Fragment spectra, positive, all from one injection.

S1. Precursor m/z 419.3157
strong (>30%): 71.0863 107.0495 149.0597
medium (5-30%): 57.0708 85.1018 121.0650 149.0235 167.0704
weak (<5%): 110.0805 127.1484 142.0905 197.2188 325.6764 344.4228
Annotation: Ion C26H43O4+, likely [M+H]+ of C26H42O4; structure open. Retention time: 37.1 min.
Peak assignments: 57.0708 C4H9+; 71.0863 C5H11+; 85.1018 C6H13+; 107.0495 C7H7O+; 121.0650 C8H9O+; 149.0235 C8H5O3+; 149.0597 C9H9O2+; 167.0704 C9H11O3+

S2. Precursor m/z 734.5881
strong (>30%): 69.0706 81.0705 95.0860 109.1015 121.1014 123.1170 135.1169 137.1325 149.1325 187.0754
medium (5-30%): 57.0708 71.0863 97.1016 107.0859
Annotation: Ion C51H76NO2+, likely [M+NH4]+ of C51H72O2; structure open. Likely class: Prenol lipids. Retention time: 36.2 min.
Structure candidates for C51H72O2 [M+NH4]+, most likely first: MK-8, CC(C)=CCCC(C)=CCCC(C)=CCCC(C)=CCCC(C)=CCCC(C)=CCCC(C)=CCCC(C)=CCC1=C(C)C(=O)c2ccccc2C1=O (29%); CC(C)=CCCC(C)=CCCC(C)=CCCC(C)=CCCC(C)=CCCC(C)=CCCC(C)=CCCC(C)=CCC1=CC(=O)c2c(C)cccc2C1=O (7%); CCC(C)=CCCC(C)=CCCC(C)=CCCC(C)=CCCC(C)=CCCC(C)=CCCC(C)=CCCC(C)=CCC1=CC(=O)c2ccccc2C1=O (5%); not listed (59%)
Peak assignments: 57.0708 C4H9+; 69.0706 C5H9+; 71.0863 C5H11+; 81.0705 C6H9+; 95.0860 C7H11+; 97.1016 C7H13+; 107.0859 C8H11+; 109.1015 C8H13+; 121.1014 C9H13+; 123.1170 C9H15+; 135.1169 C10H15+; 137.1325 C10H17+; 149.1325 C11H17+; 187.0754 C12H11O2+

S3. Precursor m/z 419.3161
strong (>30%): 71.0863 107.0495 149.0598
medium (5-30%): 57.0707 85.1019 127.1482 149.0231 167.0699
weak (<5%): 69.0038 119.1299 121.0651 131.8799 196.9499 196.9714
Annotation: Ion C26H43O4+, likely [M+H]+ of C26H42O4; structure open. Retention time: 38.8 min.
Peak assignments: 57.0707 C4H9+; 71.0863 C5H11+; 85.1019 C6H13+; 107.0495 C7H7O+; 121.0651 C8H9O+; 127.1482 C9H19+; 149.0231 C8H5O3+; 149.0598 C9H9O2+

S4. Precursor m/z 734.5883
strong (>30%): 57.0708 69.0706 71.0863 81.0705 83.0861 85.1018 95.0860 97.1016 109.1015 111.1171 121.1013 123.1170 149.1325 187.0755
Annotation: Ion C51H76NO2+, likely [M+NH4]+ of C51H72O2; structure open. Likely class: Prenol lipids. Retention time: 36.4 min.
Structure candidates for C51H72O2 [M+NH4]+, most likely first: MK-8, CC(C)=CCCC(C)=CCCC(C)=CCCC(C)=CCCC(C)=CCCC(C)=CCCC(C)=CCCC(C)=CCC1=C(C)C(=O)c2ccccc2C1=O (29%); CC(C)=CCCC(C)=CCCC(C)=CCCC(C)=CCCC(C)=CCCC(C)=CCCC(C)=CCCC(C)=CCC1=CC(=O)c2c(C)cccc2C1=O (7%); CCC(C)=CCCC(C)=CCCC(C)=CCCC(C)=CCCC(C)=CCCC(C)=CCCC(C)=CCCC(C)=CCC1=CC(=O)c2ccccc2C1=O (5%); not listed (59%)
Peak assignments: 57.0708 C4H9+; 69.0706 C5H9+; 71.0863 C5H11+; 81.0705 C6H9+; 83.0861 C6H11+; 85.1018 C6H13+; 95.0860 C7H11+; 97.1016 C7H13+; 109.1015 C8H13+; 111.1171 C8H15+; 121.1013 C9H13+; 123.1170 C9H15+; 149.1325 C11H17+; 187.0755 C12H11O2+

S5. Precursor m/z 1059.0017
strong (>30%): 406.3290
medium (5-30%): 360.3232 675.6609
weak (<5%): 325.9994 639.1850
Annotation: Not annotated. Retention time: 35.2 min.

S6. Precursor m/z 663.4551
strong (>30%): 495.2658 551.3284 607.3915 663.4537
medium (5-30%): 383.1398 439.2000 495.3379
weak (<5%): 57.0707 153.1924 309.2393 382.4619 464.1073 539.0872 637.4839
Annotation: Level 2: Tris(2,4-di-tert-butylphenyl)phosphate | C42H63O4P | [M+H]+ | CC(C)(C)c1ccc(OP(=O)(Oc2ccc(C(C)(C)C)cc2C(C)(C)C)Oc2ccc(C(C)(C)C)cc2C(C)(C)C)c(C(C)(C)C)c1 A positional isomer or stereoisomer could give the same spectrum. Compound class: Organic acids and derivatives > Organic phosphoric acids and derivatives. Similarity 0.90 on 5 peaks. Retention time: 36.6 min.
Peak assignments: 607.3915 C38H56O4P+ (C4H8 lost); 663.4537 C42H64O4P+ (precursor)

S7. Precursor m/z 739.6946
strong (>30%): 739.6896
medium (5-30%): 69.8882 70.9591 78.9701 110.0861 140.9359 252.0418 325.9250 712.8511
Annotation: Unassigned. Retention time: 36.8 min.

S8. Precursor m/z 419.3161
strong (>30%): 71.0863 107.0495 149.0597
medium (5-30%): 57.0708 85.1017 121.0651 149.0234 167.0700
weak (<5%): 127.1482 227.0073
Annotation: Ion C26H43O4+, likely [M+H]+ of C26H42O4; structure open. Retention time: 39.1 min.
Peak assignments: 57.0708 C4H9+; 71.0863 C5H11+; 85.1017 C6H13+; 107.0495 C7H7O+; 121.0651 C8H9O+; 149.0234 C8H5O3+; 149.0597 C9H9O2+; 167.0700 C9H11O3+

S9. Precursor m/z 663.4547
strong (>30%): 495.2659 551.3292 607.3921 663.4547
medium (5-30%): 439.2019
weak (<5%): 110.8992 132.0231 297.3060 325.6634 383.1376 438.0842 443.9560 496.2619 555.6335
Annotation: Level 2: Tris(2,4-di-tert-butylphenyl)phosphate | C42H63O4P | [M+H]+ | CC(C)(C)c1ccc(OP(=O)(Oc2ccc(C(C)(C)C)cc2C(C)(C)C)Oc2ccc(C(C)(C)C)cc2C(C)(C)C)c(C(C)(C)C)c1. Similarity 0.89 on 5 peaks. Retention time: 36.4 min.
Peak assignments: 551.3292 C34H48O4P+ (C8H16 lost); 607.3921 C38H56O4P+ (C4H8 lost); 663.4547 C42H64O4P+ (precursor)

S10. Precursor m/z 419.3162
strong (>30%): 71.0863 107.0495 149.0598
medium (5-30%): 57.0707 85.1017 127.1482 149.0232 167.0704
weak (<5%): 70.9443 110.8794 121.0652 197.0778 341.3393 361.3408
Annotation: Ion C26H43O4+, likely [M+H]+ of C26H42O4; structure open. Retention time: 39.0 min.
Peak assignments: 57.0707 C4H9+; 71.0863 C5H11+; 85.1017 C6H13+; 107.0495 C7H7O+; 121.0652 C8H9O+; 127.1482 C9H19+; 149.0232 C8H5O3+; 149.0598 C9H9O2+; 167.0704 C9H11O3+

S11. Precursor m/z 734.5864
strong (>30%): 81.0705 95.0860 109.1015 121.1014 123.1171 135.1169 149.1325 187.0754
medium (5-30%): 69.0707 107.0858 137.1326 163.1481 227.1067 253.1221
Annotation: Ion C51H76NO2+, likely [M+NH4]+ of C51H72O2; structure open. Likely class: Prenol lipids. Retention time: 35.7 min.
Structure candidates for C51H72O2 [M+NH4]+, most likely first: MK-8, CC(C)=CCCC(C)=CCCC(C)=CCCC(C)=CCCC(C)=CCCC(C)=CCCC(C)=CCCC(C)=CCC1=C(C)C(=O)c2ccccc2C1=O (29%); CC(C)=CCCC(C)=CCCC(C)=CCCC(C)=CCCC(C)=CCCC(C)=CCCC(C)=CCCC(C)=CCC1=CC(=O)c2c(C)cccc2C1=O (7%); CCC(C)=CCCC(C)=CCCC(C)=CCCC(C)=CCCC(C)=CCCC(C)=CCCC(C)=CCCC(C)=CCC1=CC(=O)c2ccccc2C1=O (5%); not listed (59%)
Peak assignments: 69.0707 C5H9+; 81.0705 C6H9+; 95.0860 C7H11+; 107.0858 C8H11+; 109.1015 C8H13+; 121.1014 C9H13+; 123.1171 C9H15+; 135.1169 C10H15+; 137.1326 C10H17+; 149.1325 C11H17+; 163.1481 C12H19+; 187.0754 C12H11O2+; 227.1067 C15H15O2+

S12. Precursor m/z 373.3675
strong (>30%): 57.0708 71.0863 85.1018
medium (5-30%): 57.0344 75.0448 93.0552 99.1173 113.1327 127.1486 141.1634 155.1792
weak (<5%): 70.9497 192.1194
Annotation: Ion C23H49O3+, likely [M+H]+ of C23H48O3; structure open. Retention time: 35.3 min.
Peak assignments: 57.0344 C3H5O+; 57.0708 C4H9+; 71.0863 C5H11+; 75.0448 C3H7O2+; 85.1018 C6H13+; 93.0552 C3H9O3+; 99.1173 C7H15+; 113.1327 C8H17+; 127.1486 C9H19+; 141.1634 C10H21+; 155.1792 C11H23+

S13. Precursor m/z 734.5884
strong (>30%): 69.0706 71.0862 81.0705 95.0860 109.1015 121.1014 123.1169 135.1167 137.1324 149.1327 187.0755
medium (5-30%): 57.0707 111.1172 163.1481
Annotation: Ion C51H76NO2+, likely [M+NH4]+ of C51H72O2; structure open. Likely class: Prenol lipids. Retention time: 36.5 min.
Structure candidates for C51H72O2 [M+NH4]+, most likely first: MK-8, CC(C)=CCCC(C)=CCCC(C)=CCCC(C)=CCCC(C)=CCCC(C)=CCCC(C)=CCCC(C)=CCC1=C(C)C(=O)c2ccccc2C1=O (29%); CC(C)=CCCC(C)=CCCC(C)=CCCC(C)=CCCC(C)=CCCC(C)=CCCC(C)=CCCC(C)=CCC1=CC(=O)c2c(C)cccc2C1=O (7%); CCC(C)=CCCC(C)=CCCC(C)=CCCC(C)=CCCC(C)=CCCC(C)=CCCC(C)=CCCC(C)=CCC1=CC(=O)c2ccccc2C1=O (5%); not listed (59%)
Peak assignments: 57.0707 C4H9+; 69.0706 C5H9+; 71.0862 C5H11+; 81.0705 C6H9+; 95.0860 C7H11+; 109.1015 C8H13+; 111.1172 C8H15+; 121.1014 C9H13+; 123.1169 C9H15+; 135.1167 C10H15+; 137.1324 C10H17+; 149.1327 C11H17+; 163.1481 C12H19+; 187.0755 C12H11O2+

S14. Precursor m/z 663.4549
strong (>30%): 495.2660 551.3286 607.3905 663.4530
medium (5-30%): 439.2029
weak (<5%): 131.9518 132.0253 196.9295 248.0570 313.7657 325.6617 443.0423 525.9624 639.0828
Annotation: No confident match or formula. Retention time: 39.2 min.

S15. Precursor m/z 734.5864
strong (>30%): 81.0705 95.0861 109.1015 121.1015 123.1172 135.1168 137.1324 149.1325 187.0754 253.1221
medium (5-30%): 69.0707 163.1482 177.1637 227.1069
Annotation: Ion C51H76NO2+, likely [M+NH4]+ of C51H72O2; structure open. Likely class: Prenol lipids. Retention time: 35.9 min.
Structure candidates for C51H72O2 [M+NH4]+, most likely first: MK-8, CC(C)=CCCC(C)=CCCC(C)=CCCC(C)=CCCC(C)=CCCC(C)=CCCC(C)=CCCC(C)=CCC1=C(C)C(=O)c2ccccc2C1=O (29%); CC(C)=CCCC(C)=CCCC(C)=CCCC(C)=CCCC(C)=CCCC(C)=CCCC(C)=CCCC(C)=CCC1=CC(=O)c2c(C)cccc2C1=O (7%); CCC(C)=CCCC(C)=CCCC(C)=CCCC(C)=CCCC(C)=CCCC(C)=CCCC(C)=CCCC(C)=CCC1=CC(=O)c2ccccc2C1=O (5%); not listed (59%)
Peak assignments: 69.0707 C5H9+; 81.0705 C6H9+; 95.0861 C7H11+; 109.1015 C8H13+; 121.1015 C9H13+; 123.1172 C9H15+; 135.1168 C10H15+; 137.1324 C10H17+; 149.1325 C11H17+; 163.1482 C12H19+; 177.1637 C13H21+; 187.0754 C12H11O2+; 227.1069 C15H15O2+

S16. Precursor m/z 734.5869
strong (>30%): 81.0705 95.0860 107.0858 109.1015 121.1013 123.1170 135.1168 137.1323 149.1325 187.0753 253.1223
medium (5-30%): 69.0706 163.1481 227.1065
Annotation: Ion C51H76NO2+, likely [M+NH4]+ of C51H72O2; structure open. Likely class: Prenol lipids. Retention time: 36.1 min.
Structure candidates for C51H72O2 [M+NH4]+, most likely first: MK-8, CC(C)=CCCC(C)=CCCC(C)=CCCC(C)=CCCC(C)=CCCC(C)=CCCC(C)=CCCC(C)=CCC1=C(C)C(=O)c2ccccc2C1=O (29%); CC(C)=CCCC(C)=CCCC(C)=CCCC(C)=CCCC(C)=CCCC(C)=CCCC(C)=CCCC(C)=CCC1=CC(=O)c2c(C)cccc2C1=O (7%); CCC(C)=CCCC(C)=CCCC(C)=CCCC(C)=CCCC(C)=CCCC(C)=CCCC(C)=CCCC(C)=CCC1=CC(=O)c2ccccc2C1=O (5%); not listed (59%)
Peak assignments: 69.0706 C5H9+; 81.0705 C6H9+; 95.0860 C7H11+; 107.0858 C8H11+; 109.1015 C8H13+; 121.1013 C9H13+; 123.1170 C9H15+; 135.1168 C10H15+; 137.1323 C10H17+; 149.1325 C11H17+; 163.1481 C12H19+; 187.0753 C12H11O2+

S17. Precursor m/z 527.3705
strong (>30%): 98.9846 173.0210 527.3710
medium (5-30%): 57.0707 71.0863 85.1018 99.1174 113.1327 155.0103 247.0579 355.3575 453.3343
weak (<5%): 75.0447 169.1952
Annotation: Ion C26H56O8P+, likely [M+H]+ of C26H55O8P; structure open. Retention time: 37.5 min.
Peak assignments: 57.0707 C4H9+; 71.0863 C5H11+; 85.1018 C6H13+; 98.9846 H4O4P+; 99.1174 C7H15+; 113.1327 C8H17+; 155.0103 C3H8O5P+; 173.0210 C3H10O6P+; 247.0579 C6H16O8P+; 355.3575 C23H47O2+ (C3H9O6P lost); 453.3343 C23H50O6P+ (C3H6O2 lost); 527.3710 C26H56O8P+ (precursor)

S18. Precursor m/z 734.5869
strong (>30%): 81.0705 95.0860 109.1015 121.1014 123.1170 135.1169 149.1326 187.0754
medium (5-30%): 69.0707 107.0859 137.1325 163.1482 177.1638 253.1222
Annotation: Ion C51H76NO2+, likely [M+NH4]+ of C51H72O2; structure open. Likely class: Prenol lipids. Retention time: 35.6 min.
Structure candidates for C51H72O2 [M+NH4]+, most likely first: MK-8, CC(C)=CCCC(C)=CCCC(C)=CCCC(C)=CCCC(C)=CCCC(C)=CCCC(C)=CCCC(C)=CCC1=C(C)C(=O)c2ccccc2C1=O (29%); CC(C)=CCCC(C)=CCCC(C)=CCCC(C)=CCCC(C)=CCCC(C)=CCCC(C)=CCCC(C)=CCC1=CC(=O)c2c(C)cccc2C1=O (7%); CCC(C)=CCCC(C)=CCCC(C)=CCCC(C)=CCCC(C)=CCCC(C)=CCCC(C)=CCCC(C)=CCC1=CC(=O)c2ccccc2C1=O (5%); not listed (59%)
Peak assignments: 69.0707 C5H9+; 81.0705 C6H9+; 95.0860 C7H11+; 107.0859 C8H11+; 109.1015 C8H13+; 121.1014 C9H13+; 123.1170 C9H15+; 135.1169 C10H15+; 137.1325 C10H17+; 149.1326 C11H17+; 163.1482 C12H19+; 177.1638 C13H21+; 187.0754 C12H11O2+

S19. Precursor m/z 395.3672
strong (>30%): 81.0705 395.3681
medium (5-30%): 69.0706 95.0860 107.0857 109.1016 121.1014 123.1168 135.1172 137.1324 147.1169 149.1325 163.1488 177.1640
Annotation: Ion formula C29H47+; adduct and structure open. Likely class: Steroids and steroid derivatives. Retention time: 34.4 min.
Peak assignments: 69.0706 C5H9+; 81.0705 C6H9+; 95.0860 C7H11+; 107.0857 C8H11+; 109.1016 C8H13+; 121.1014 C9H13+; 123.1168 C9H15+; 135.1172 C10H15+; 137.1324 C10H17+; 147.1169 C11H15+; 149.1325 C11H17+; 163.1488 C12H19+; 177.1640 C13H21+; 395.3681 C29H47+ (precursor)

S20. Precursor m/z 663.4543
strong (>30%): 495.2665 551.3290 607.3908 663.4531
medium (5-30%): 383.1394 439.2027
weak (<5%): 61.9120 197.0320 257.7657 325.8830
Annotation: C42H63O4P, seen as [M+H]+. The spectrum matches Tris(2,4-di-tert-butylphenyl)phosphate, CC(C)(C)c1ccc(OP(=O)(Oc2ccc(C(C)(C)C)cc2C(C)(C)C)Oc2ccc(C(C)(C)C)cc2C(C)(C)C)c(C(C)(C)C)c1 (MSI level 2). No standard was run, so an isomer is possible. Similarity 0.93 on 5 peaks. Retention time: 39.5 min.
Peak assignments: 495.2665 C30H40O4P+ (C12H24 lost); 551.3290 C34H48O4P+ (C8H16 lost); 663.4531 C42H64O4P+ (precursor)

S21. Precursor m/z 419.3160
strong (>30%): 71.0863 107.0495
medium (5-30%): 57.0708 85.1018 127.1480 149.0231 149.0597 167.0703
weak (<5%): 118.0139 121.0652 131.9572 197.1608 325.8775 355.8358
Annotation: Ion C26H43O4+, likely [M+H]+ of C26H42O4; structure open. Retention time: 38.6 min.
Peak assignments: 57.0708 C4H9+; 71.0863 C5H11+; 85.1018 C6H13+; 107.0495 C7H7O+; 121.0652 C8H9O+; 127.1480 C9H19+; 149.0231 C8H5O3+; 149.0597 C9H9O2+; 167.0703 C9H11O3+

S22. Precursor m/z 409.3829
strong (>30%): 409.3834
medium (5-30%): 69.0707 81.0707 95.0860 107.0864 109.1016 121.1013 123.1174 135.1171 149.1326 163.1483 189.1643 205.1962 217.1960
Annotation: Ion formula C30H49+; adduct and structure open. Retention time: 35.7 min.
Peak assignments: 69.0707 C5H9+; 81.0707 C6H9+; 95.0860 C7H11+; 107.0864 C8H11+; 109.1016 C8H13+; 121.1013 C9H13+; 123.1174 C9H15+; 135.1171 C10H15+; 149.1326 C11H17+; 163.1483 C12H19+; 189.1643 C14H21+; 205.1962 C15H25+; 217.1960 C16H25+ (C14H24 lost); 409.3834 C30H49+ (precursor)

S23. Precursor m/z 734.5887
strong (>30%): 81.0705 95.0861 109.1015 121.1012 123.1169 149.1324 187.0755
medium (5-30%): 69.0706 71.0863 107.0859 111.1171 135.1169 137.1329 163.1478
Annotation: Ion C51H76NO2+, likely [M+NH4]+ of C51H72O2; structure open. Retention time: 36.6 min.
Structure candidates for C51H72O2 [M+NH4]+, most likely first: MK-8, CC(C)=CCCC(C)=CCCC(C)=CCCC(C)=CCCC(C)=CCCC(C)=CCCC(C)=CCCC(C)=CCC1=C(C)C(=O)c2ccccc2C1=O (29%); CC(C)=CCCC(C)=CCCC(C)=CCCC(C)=CCCC(C)=CCCC(C)=CCCC(C)=CCCC(C)=CCC1=CC(=O)c2c(C)cccc2C1=O (7%); CCC(C)=CCCC(C)=CCCC(C)=CCCC(C)=CCCC(C)=CCCC(C)=CCCC(C)=CCCC(C)=CCC1=CC(=O)c2ccccc2C1=O (5%); not listed (59%)
Peak assignments: 69.0706 C5H9+; 71.0863 C5H11+; 81.0705 C6H9+; 95.0861 C7H11+; 107.0859 C8H11+; 109.1015 C8H13+; 111.1171 C8H15+; 121.1012 C9H13+; 123.1169 C9H15+; 135.1169 C10H15+; 137.1329 C10H17+; 149.1324 C11H17+; 187.0755 C12H11O2+

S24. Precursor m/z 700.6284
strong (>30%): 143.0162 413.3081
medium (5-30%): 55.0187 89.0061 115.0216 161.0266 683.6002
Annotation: Unassigned. Retention time: 38.8 min.

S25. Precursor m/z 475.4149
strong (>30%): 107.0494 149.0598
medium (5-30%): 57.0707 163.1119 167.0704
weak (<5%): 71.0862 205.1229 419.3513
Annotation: Ion formula C31H55O3+; adduct and structure open. Likely class: Fatty Acyls. Retention time: 36.3 min.
Peak assignments: 57.0707 C4H9+; 71.0862 C5H11+; 107.0494 C7H7O+; 149.0598 C9H9O2+; 163.1119 C11H15O+; 167.0704 C9H11O3+; 205.1229 C13H17O2+

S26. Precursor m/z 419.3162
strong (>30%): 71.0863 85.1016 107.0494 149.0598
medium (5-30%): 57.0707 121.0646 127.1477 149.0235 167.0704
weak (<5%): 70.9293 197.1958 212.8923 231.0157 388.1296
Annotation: Ion C26H43O4+, likely [M+H]+ of C26H42O4; structure open. Retention time: 37.2 min.
Peak assignments: 57.0707 C4H9+; 71.0863 C5H11+; 85.1016 C6H13+; 107.0494 C7H7O+; 121.0646 C8H9O+; 127.1477 C9H19+; 149.0235 C8H5O3+; 149.0598 C9H9O2+; 167.0704 C9H11O3+

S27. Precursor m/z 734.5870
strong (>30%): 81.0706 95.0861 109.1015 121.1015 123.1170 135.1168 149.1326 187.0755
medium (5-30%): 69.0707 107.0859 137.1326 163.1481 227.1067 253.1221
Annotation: Ion C51H76NO2+, likely [M+NH4]+ of C51H72O2; structure open. Likely class: Prenol lipids. Retention time: 36.0 min.
Structure candidates for C51H72O2 [M+NH4]+, most likely first: MK-8, CC(C)=CCCC(C)=CCCC(C)=CCCC(C)=CCCC(C)=CCCC(C)=CCCC(C)=CCCC(C)=CCC1=C(C)C(=O)c2ccccc2C1=O (29%); CC(C)=CCCC(C)=CCCC(C)=CCCC(C)=CCCC(C)=CCCC(C)=CCCC(C)=CCCC(C)=CCC1=CC(=O)c2c(C)cccc2C1=O (7%); CCC(C)=CCCC(C)=CCCC(C)=CCCC(C)=CCCC(C)=CCCC(C)=CCCC(C)=CCCC(C)=CCC1=CC(=O)c2ccccc2C1=O (5%); not listed (59%)
Peak assignments: 69.0707 C5H9+; 81.0706 C6H9+; 95.0861 C7H11+; 107.0859 C8H11+; 109.1015 C8H13+; 121.1015 C9H13+; 123.1170 C9H15+; 135.1168 C10H15+; 137.1326 C10H17+; 149.1326 C11H17+; 163.1481 C12H19+; 187.0755 C12H11O2+; 227.1067 C15H15O2+

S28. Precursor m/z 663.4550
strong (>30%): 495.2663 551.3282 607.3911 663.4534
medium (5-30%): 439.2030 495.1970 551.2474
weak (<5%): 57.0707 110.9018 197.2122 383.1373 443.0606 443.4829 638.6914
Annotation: [M+H]+, C42H63O4P, C(C)(C)(C)c1ccc(OP(=O)(Oc2ccc(C(C)(C)C)cc2C(C)(C)C)Oc2ccc(C(C)(C)C)cc2C(C)(C)C)c(C(C)(C)C)c1, Tris(2,4-di-tert-butylphenyl)phosphate [level 2]. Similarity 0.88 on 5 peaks. Retention time: 35.9 min.
Peak assignments: 495.2663 C30H40O4P+ (C12H24 lost); 663.4534 C42H64O4P+ (precursor)

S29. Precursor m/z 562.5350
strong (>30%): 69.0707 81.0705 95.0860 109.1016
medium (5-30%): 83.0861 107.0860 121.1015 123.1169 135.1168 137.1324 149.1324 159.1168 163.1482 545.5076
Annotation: Ion formula C40H68N+; adduct and structure open. Retention time: 34.5 min.
Peak assignments: 69.0707 C5H9+; 81.0705 C6H9+; 83.0861 C6H11+; 95.0860 C7H11+; 107.0860 C8H11+; 109.1016 C8H13+; 121.1015 C9H13+; 123.1169 C9H15+; 135.1168 C10H15+; 137.1324 C10H17+; 149.1324 C11H17+; 159.1168 C12H15+; 163.1482 C12H19+

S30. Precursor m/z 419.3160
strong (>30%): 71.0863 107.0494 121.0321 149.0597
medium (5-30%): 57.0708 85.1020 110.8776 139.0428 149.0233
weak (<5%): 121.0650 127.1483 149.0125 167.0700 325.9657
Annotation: Ion C26H43O4+, likely [M+H]+ of C26H42O4; structure open. Retention time: 39.3 min.
Peak assignments: 57.0708 C4H9+; 71.0863 C5H11+; 85.1020 C6H13+; 107.0494 C7H7O+; 127.1483 C9H19+; 149.0233 C8H5O3+; 149.0597 C9H9O2+; 167.0700 C9H11O3+

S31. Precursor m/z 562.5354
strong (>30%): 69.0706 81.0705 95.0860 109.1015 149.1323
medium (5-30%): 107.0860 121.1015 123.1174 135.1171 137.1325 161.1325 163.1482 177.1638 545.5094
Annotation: Ion formula C40H68N+; adduct and structure open. Retention time: 34.6 min.
Peak assignments: 69.0706 C5H9+; 81.0705 C6H9+; 95.0860 C7H11+; 107.0860 C8H11+; 109.1015 C8H13+; 121.1015 C9H13+; 123.1174 C9H15+; 135.1171 C10H15+; 137.1325 C10H17+; 149.1323 C11H17+; 161.1325 C12H17+; 163.1482 C12H19+; 177.1638 C13H21+; 545.5094 C40H65+ (NH3 lost)

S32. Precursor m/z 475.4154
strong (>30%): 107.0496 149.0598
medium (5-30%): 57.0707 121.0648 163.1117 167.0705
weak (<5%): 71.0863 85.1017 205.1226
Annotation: Ion formula C31H55O3+; adduct and structure open. Likely class: Fatty Acyls. Retention time: 38.5 min.
Peak assignments: 57.0707 C4H9+; 71.0863 C5H11+; 85.1017 C6H13+; 107.0496 C7H7O+; 121.0648 C8H9O+; 149.0598 C9H9O2+; 163.1117 C11H15O+; 167.0705 C9H11O3+; 205.1226 C13H17O2+

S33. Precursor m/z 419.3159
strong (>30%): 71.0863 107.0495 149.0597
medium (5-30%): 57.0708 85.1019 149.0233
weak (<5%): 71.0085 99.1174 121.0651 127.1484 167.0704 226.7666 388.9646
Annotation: Ion C26H43O4+, likely [M+H]+ of C26H42O4; structure open. Retention time: 39.8 min.
Peak assignments: 57.0708 C4H9+; 71.0863 C5H11+; 85.1019 C6H13+; 99.1174 C7H15+; 107.0495 C7H7O+; 121.0651 C8H9O+; 149.0233 C8H5O3+; 149.0597 C9H9O2+; 167.0704 C9H11O3+

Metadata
Source: Natronolimnobius baerhuensis
MS platform: Q Exactive
Material: archaeal cells, intact polar lipids
Strain: JCM 12253
Dataset: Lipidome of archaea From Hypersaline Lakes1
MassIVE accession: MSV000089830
